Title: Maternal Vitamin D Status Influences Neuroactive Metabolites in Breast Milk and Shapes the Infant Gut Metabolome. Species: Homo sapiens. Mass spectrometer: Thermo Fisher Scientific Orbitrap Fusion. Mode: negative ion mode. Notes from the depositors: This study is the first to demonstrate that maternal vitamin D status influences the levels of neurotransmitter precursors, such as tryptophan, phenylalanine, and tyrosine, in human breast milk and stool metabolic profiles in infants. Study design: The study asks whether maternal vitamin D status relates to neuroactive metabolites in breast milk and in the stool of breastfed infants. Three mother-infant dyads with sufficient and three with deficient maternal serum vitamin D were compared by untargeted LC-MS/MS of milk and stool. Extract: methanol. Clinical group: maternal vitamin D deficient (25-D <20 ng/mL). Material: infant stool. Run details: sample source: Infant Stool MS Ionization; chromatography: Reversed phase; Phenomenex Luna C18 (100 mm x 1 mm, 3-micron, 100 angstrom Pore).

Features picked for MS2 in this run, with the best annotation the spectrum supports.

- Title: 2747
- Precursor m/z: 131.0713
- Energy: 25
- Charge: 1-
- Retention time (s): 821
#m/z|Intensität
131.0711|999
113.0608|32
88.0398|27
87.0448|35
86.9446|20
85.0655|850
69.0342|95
Ion formula C6H11O3-; adduct and structure open.
Peak formulas, by exact mass: 131.0711: C6H11O3- (precursor); 87.0448: C4H7O2-; 85.0655: C5H9O-; 69.0342: C4H5O-

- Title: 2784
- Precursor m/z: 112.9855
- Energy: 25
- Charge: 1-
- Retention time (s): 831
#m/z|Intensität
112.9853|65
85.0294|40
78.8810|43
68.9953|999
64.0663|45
C2F3O2-; most likely C2HF3O2 as [M-H]-. No structure assigned. Likely class: Carboxylic acids and derivatives.
Ranked candidates for C2HF3O2 [M-H]-: Trifluoroacetic acid, O=C(O)C(F)(F)F 0.49; 2,2-difluoro-2-hydroxyacetyl fluoride, O=C(F)C(O)(F)F 0.10; difluoromethyl carbonofluoridate, O=C(F)OC(F)F 0.04; other 0.37
Peak formulas, by exact mass: 112.9853: C2F3O2- (precursor); 68.9953: CF3-

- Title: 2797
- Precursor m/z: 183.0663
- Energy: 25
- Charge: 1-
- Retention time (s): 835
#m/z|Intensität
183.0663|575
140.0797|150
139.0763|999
C9H11O4-; most likely C9H12O4 as [M-H]-. No structure assigned.
Peak formulas, by exact mass: 183.0663: C9H11O4- (precursor); 139.0763: C8H11O2-
